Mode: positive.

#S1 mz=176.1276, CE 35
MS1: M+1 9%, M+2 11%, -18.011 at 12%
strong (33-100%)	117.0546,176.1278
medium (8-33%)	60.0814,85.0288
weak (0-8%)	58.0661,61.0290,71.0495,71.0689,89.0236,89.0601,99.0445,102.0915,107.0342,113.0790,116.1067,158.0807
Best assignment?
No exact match. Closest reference: Carnitine, C[N+](C)(C)CC(O)CC(=O)O ([M]+ 162.1125), shifted by +14.0157 (+CH2). That gives C8H18NO3+. The link is tentative. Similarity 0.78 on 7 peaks. RT = 344 s.
Fragment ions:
- 58.0661: C3H8N+
- 60.0814: C3H10N+
- 71.0495: C4H7O+
- 85.0288: C4H5O2+
- 99.0445: C5H7O2+
- 102.0915: C5H12NO+
- 116.1067: C6H14NO+
- 117.0546: C5H9O3+
- 176.1278: C8H18NO3+ (precursor)

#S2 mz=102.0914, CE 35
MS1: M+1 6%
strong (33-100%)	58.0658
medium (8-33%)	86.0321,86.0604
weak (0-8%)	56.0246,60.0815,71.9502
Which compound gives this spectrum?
Ion formula C5H12NO+; adduct and structure open. RT = 356 s.
Fragment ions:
- 58.0658: C3H8N+
- 60.0815: C3H10N+
- 86.0604: C4H8NO+

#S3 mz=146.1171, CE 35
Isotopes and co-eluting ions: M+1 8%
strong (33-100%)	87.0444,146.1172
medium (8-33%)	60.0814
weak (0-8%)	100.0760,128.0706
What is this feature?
Ion formula C7H16NO2+; adduct and structure open. RT = 360 s.
Fragment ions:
- 60.0814: C3H10N+
- 87.0444: C4H7O2+
- 146.1172: C7H16NO2+ (precursor)

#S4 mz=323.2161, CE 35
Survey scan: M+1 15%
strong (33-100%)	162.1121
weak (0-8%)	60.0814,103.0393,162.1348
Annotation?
Ion formula C14H31N2O6+; adduct and structure open. RT = 362 s.
Fragment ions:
- 162.1121: C7H16NO3+

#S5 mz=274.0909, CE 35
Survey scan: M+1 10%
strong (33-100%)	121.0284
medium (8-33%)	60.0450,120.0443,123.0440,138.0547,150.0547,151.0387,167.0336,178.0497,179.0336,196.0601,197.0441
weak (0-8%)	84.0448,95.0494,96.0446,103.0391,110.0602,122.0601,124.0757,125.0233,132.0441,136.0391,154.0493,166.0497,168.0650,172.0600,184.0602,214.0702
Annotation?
Ion C11H16NO7+, likely [M+H-2H2O]+ of C11H19NO9; structure open. Likely class: Organooxygen compounds. RT = 366 s.
Fragment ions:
- 60.0450: C2H6NO+
- 84.0448: C4H6NO+
- 95.0494: C6H7O+
- 96.0446: C5H6NO+
- 103.0391: C4H7O3+
- 110.0602: C6H8NO+
- 120.0443: C7H6NO+
- 121.0284: C7H5O2+
- 122.0601: C7H8NO+
- 123.0440: C7H7O2+
- 124.0757: C7H10NO+
- 125.0233: C6H5O3+
- 132.0441: C8H6NO+
- 136.0391: C7H6NO2+
- 138.0547: C7H8NO2+
- 150.0547: C8H8NO2+
- 151.0387: C8H7O3+
- 154.0493: C7H8NO3+
- 166.0497: C8H8NO3+
- 167.0336: C8H7O4+
- 168.0650: C8H10NO3+
- 172.0600: C7H10NO4+
- 178.0497: C9H8NO3+
- 179.0336: C9H7O4+
- 184.0602: C8H10NO4+
- 196.0601: C9H10NO4+
- 197.0441: C9H9O5+
- 214.0702: C9H12NO5+
Chance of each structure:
- N-acetylneuraminate, CC(=O)NC1C(O)CC(O)(C(=O)O)OC1C(O)C(O)CO as [M+H-2H2O]+ 30%
- 5-N-Acetyl-2-deoxy-2,3-didehydro-neuraminic acid, CC(=O)NC1C(O)C=C(C(=O)O)OC1C(O)C(O)CO as [M+H-H2O]+ 21%
- N-acetyl-2,7-anhydro-alpha-neuraminic acid, CC(=O)NC1C(O)CC2(C(=O)O)OC(C(O)CO)C1O2 as [M+H-H2O]+ 4%
- CC(=O)NC1C2CC(O)(OC1C(O)C(O)CO)C(=O)O2 as [M+H-H2O]+ 4%
- not listed 41%

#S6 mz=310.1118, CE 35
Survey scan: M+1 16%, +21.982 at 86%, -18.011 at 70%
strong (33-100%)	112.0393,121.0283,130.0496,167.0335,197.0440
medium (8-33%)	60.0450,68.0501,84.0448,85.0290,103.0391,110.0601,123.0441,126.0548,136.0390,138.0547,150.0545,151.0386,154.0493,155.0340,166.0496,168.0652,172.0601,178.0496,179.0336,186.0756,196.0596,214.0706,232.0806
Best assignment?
Ion C11H20NO9+, likely [M+H]+ of C11H19NO9; structure open. Likely class: Organooxygen compounds. RT = 366 s.
Fragment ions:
- 60.0450: C2H6NO+
- 68.0501: C4H6N+
- 84.0448: C4H6NO+
- 85.0290: C4H5O2+
- 103.0391: C4H7O3+
- 110.0601: C6H8NO+
- 112.0393: C5H6NO2+
- 121.0283: C7H5O2+
- 123.0441: C7H7O2+
- 126.0548: C6H8NO2+
- 130.0496: C5H8NO3+
- 136.0390: C7H6NO2+
- 138.0547: C7H8NO2+
- 150.0545: C8H8NO2+
- 151.0386: C8H7O3+
- 154.0493: C7H8NO3+
- 155.0340: C7H7O4+
- 166.0496: C8H8NO3+
- 167.0335: C8H7O4+
- 168.0652: C8H10NO3+
- 172.0601: C7H10NO4+
- 178.0496: C9H8NO3+
- 179.0336: C9H7O4+
- 186.0756: C8H12NO4+
- 196.0596: C9H10NO4+
- 197.0440: C9H9O5+
- 214.0706: C9H12NO5+
- 232.0806: C9H14NO6+
Chance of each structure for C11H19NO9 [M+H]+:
- N-acetylneuraminate, CC(=O)NC1C(O)CC(O)(C(=O)O)OC1C(O)C(O)CO 30%
- Aceneuramic acid, CC(=O)NC(C(O)CC(=O)C(=O)O)C(O)C(O)C(O)CO 10%
- CC(=O)NC1C(O)CC(O)(C(=O)O)OC(C(O)CO)C1O 4%
- CC(=O)NC1C(O)CC2(OC1C(O)C(O)CO)OC2(O)O 4%
- CC(=O)NC(C(O)C(O)CO)C1OC(O)(C(=O)O)CC1O 4%
- not listed 48%

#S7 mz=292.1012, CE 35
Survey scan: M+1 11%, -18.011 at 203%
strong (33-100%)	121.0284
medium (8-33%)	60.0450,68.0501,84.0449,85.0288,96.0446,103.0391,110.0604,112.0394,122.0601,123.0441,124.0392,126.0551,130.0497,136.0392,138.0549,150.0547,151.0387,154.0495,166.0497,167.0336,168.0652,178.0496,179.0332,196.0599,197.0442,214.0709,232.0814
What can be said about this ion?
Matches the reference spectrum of N-acetylneuraminate. Formula C11H19NO9, ion [M+H-H2O]+, structure OC1(C(=O)O)CC(O)C(NC(C)=O)C(C(O)C(O)CO)O1. (Organic oxygen compounds / Organooxygen compounds). RT = 369 s.
Fragment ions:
- 60.0450: C2H6NO+
- 84.0449: C4H6NO+
- 85.0288: C4H5O2+
- 103.0391: C4H7O3+
- 110.0604: C6H8NO+
- 112.0394: C5H6NO2+
- 121.0284: C7H5O2+
- 122.0601: C7H8NO+
- 123.0441: C7H7O2+
- 124.0392: C6H6NO2+
- 126.0551: C6H8NO2+
- 130.0497: C5H8NO3+
- 136.0392: C7H6NO2+
- 138.0549: C7H8NO2+
- 150.0547: C8H8NO2+
- 151.0387: C8H7O3+
- 154.0495: C7H8NO3+
- 166.0497: C8H8NO3+
- 167.0336: C8H7O4+
- 168.0652: C8H10NO3+
- 178.0496: C9H8NO3+
- 179.0332: C9H7O4+
- 196.0599: C9H10NO4+
- 197.0442: C9H9O5+
- 214.0709: C9H12NO5+
- 232.0814: C9H14NO6+

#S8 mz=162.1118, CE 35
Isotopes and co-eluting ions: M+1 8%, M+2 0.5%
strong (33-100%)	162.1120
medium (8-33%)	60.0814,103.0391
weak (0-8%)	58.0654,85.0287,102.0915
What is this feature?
Ion formula C7H16NO3+; adduct and structure open. RT = 377 s.
Fragment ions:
- 60.0814: C3H10N+
- 85.0287: C4H5O2+
- 102.0915: C5H12NO+
- 103.0391: C4H7O3+
- 162.1120: C7H16NO3+ (precursor)

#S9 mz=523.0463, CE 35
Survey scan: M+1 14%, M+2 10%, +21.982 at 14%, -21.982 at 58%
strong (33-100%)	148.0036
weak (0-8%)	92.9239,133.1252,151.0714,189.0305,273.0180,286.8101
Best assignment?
Unknown. RT = 386 s

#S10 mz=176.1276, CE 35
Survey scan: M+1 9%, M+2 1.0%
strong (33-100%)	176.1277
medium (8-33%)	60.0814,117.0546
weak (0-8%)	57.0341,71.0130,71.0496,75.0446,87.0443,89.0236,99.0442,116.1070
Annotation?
Ion formula C8H18NO3+; adduct and structure open. RT = 400 s.
Fragment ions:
- 57.0341: C3H5O+
- 60.0814: C3H10N+
- 75.0446: C3H7O2+
- 89.0236: C3H5O3+
- 99.0442: C5H7O2+
- 116.1070: C6H14NO+
- 117.0546: C5H9O3+
- 176.1277: C8H18NO3+ (precursor)

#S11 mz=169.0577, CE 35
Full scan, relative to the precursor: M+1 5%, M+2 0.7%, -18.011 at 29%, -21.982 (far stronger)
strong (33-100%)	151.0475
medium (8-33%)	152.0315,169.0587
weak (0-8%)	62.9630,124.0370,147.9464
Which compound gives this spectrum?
Glutamine, NC(=O)CCC(N)C(=O)O; C5H10N2O3, [M+Na]+. No standard was run. Likely class: Carboxylic acids and derivatives. RT = 406 s.
Fragment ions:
- 124.0370: C4H7NNaO2+
- 151.0475: C5H8N2NaO2+
- 152.0315: C5H7NNaO3+
- 169.0587: C5H10N2NaO3+ (precursor)
Chance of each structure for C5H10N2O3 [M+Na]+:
- Glutamine, NC(=O)CCC(N)C(=O)O 94%
- not listed 6%

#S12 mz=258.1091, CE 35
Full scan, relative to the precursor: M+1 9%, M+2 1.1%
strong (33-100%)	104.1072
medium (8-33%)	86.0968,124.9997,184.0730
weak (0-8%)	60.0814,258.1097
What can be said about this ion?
C8H21NO6P, seen as [M]+. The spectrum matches Glycero-3-phosphocholine, C[N+](C)(C)CCOP(=O)(O)OCC(O)CO (MSI level 2). Class: Glycerophospholipids. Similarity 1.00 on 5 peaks. RT = 409 s.
Fragment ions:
- 60.0814: C3H10N+
- 86.0968: C5H12N+
- 104.1072: C5H14NO+
- 124.9997: C2H6O4P+
- 184.0730: C5H15NO4P+
- 258.1097: C8H21NO6P+ (precursor)

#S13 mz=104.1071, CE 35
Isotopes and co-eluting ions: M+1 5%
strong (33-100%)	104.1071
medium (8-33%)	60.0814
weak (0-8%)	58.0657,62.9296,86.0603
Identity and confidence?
Ion formula C5H14NO+; adduct and structure open. Likely class: Organonitrogen compounds. May be an in-source fragment. RT = 412 s.
Fragment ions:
- 58.0657: C3H8N+
- 60.0814: C3H10N+
- 104.1071: C5H14NO+ (precursor)

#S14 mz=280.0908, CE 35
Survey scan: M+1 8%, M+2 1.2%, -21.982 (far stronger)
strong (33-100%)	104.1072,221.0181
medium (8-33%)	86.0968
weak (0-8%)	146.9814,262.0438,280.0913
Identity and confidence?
Glycero-3-phosphocholine, C[N+](C)(C)CCOP(=O)([O-])OCC(O)CO; C8H20NO6P, [M+Na]+. No standard was run. Likely class: Glycerophospholipids. RT = 415 s.
Fragment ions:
- 86.0968: C5H12N+
- 104.1072: C5H14NO+ choline
- 221.0181: C5H11NaO6P+ (*CCOP(=O)([O-])OCC(O)CO)
- 280.0913: C8H20NNaO6P+ (precursor)
Chance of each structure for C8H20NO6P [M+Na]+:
- Glycero-3-phosphocholine, C[N+](C)(C)CCOP(=O)([O-])OCC(O)CO 98%
- not listed 2%

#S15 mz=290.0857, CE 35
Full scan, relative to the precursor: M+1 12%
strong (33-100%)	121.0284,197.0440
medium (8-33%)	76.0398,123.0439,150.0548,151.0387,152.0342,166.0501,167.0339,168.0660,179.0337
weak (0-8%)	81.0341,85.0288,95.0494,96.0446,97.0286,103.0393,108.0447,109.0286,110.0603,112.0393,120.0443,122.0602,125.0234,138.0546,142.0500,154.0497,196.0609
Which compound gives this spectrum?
Level 3: related to the [M+H-2H2O]+ ion of N-acetylneuraminate, CC(=O)NC1C(O)CC(O)(C(=O)O)OC1C(O)C(O)CO, with +O (+15.9949 Da). Ion formula C11H16NO8+. Reads as an extra oxygen (hydroxylated or oxidized form). The link is tentative. RT = 415 s.
Fragment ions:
- 76.0398: C2H6NO2+
- 85.0288: C4H5O2+
- 95.0494: C6H7O+
- 96.0446: C5H6NO+
- 97.0286: C5H5O2+
- 103.0393: C4H7O3+
- 108.0447: C6H6NO+
- 110.0603: C6H8NO+
- 112.0393: C5H6NO2+
- 120.0443: C7H6NO+
- 121.0284: C7H5O2+
- 122.0602: C7H8NO+
- 123.0439: C7H7O2+
- 125.0234: C6H5O3+
- 138.0546: C7H8NO2+
- 142.0500: C6H8NO3+
- 150.0548: C8H8NO2+
- 151.0387: C8H7O3+
- 152.0342: C7H6NO3+
- 154.0497: C7H8NO3+
- 166.0501: C8H8NO3+
- 167.0339: C8H7O4+
- 168.0660: C8H10NO3+
- 179.0337: C9H7O4+
- 196.0609: C9H10NO4+
- 197.0440: C9H9O5+

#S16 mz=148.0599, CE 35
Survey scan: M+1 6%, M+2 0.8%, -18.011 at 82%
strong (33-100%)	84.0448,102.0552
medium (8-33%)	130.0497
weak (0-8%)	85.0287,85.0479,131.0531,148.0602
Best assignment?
[M+H]+, C5H9NO4, O=C(O)C(N)CCC(=O)O, glutamic acid [level 2]. Belongs to Organic acids and derivatives / Carboxylic acids and derivatives. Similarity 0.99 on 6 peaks. RT = 422 s.
Fragment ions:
- 84.0448: C4H6NO+
- 85.0287: C4H5O2+
- 102.0552: C4H8NO2+
- 130.0497: C5H8NO3+
- 148.0602: C5H10NO4+ (precursor)

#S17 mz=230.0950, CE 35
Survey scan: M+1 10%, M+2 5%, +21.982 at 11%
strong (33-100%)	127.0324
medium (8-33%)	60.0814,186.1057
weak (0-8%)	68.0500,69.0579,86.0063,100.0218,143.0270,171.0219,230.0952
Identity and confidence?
C9H16N3O2S, seen as [M]+. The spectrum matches Ergothioneine, C[N+](C)(C)C(Cc1c[nH]c(=S)[nH]1)C(=O)O (MSI level 2). Belongs to Organic acids and derivatives / Carboxylic acids and derivatives. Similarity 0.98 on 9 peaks. RT = 422 s.
Fragment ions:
- 60.0814: C3H10N+ protonated trimethylamine
- 68.0500: C4H6N+
- 86.0063: C3H4NS+
- 100.0218: C4H6NS+
- 127.0324: C5H7N2S+
- 143.0270: C5H7N2OS+
- 171.0219: C6H7N2O2S+ (*C(Cc1c[nH]c(=S)[nH]1)C(=O)O)
- 186.1057: C8H16N3S+
- 230.0952: C9H16N3O2S+ (precursor)

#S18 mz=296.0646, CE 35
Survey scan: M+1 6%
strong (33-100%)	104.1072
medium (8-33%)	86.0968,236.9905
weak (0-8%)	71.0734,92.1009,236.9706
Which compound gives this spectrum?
Glycero-3-phosphocholine, C[N+](C)(C)CCOP(=O)([O-])OCC(O)CO; C8H20NO6P, [M+K]+. No standard was run. Likely class: Glycerophospholipids. RT = 425 s.
Fragment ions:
- 86.0968: C5H12N+
- 104.1072: C5H14NO+ choline
Chance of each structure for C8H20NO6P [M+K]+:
- Glycero-3-phosphocholine, C[N+](C)(C)CCOP(=O)([O-])OCC(O)CO 95%
- not listed 5%

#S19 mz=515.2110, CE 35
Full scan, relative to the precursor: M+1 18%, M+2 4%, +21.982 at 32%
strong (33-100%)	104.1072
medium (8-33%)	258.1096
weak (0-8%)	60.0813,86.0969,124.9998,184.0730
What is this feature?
Ion formula C16H41N2O12P2+; adduct and structure open. Likely class: Glycerophospholipids. RT = 428 s.
Fragment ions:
- 104.1072: C5H14NO+
- 124.9998: C2H6O4P+
- 184.0730: C5H15NO4P+
- 258.1096: C8H21NO6P+
Chance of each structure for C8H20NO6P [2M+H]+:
- Glycero-3-phosphocholine, C[N+](C)(C)CCOP(=O)([O-])OCC(O)CO 30%
- not listed 70%

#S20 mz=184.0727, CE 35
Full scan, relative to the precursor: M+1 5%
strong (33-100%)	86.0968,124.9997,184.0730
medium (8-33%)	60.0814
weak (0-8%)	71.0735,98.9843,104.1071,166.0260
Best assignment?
Ion formula C5H15NO4P+; adduct and structure open. RT = 430 s.
Fragment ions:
- 60.0814: C3H10N+
- 86.0968: C5H12N+
- 98.9843: H4O4P+
- 124.9997: C2H6O4P+
- 184.0730: C5H15NO4P+ (precursor)

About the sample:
Organism: Mus musculus
Acquired on: Thermo Q Exactive Orbitrap
Method: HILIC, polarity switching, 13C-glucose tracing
Material: placenta
Genotype: wild type
This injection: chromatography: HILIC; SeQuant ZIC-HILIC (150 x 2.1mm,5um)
Project: Atlas of fetal metabolism during mid-to-late gestation and diabetic pregnancy. Dynamic Labelling experiment.
Repository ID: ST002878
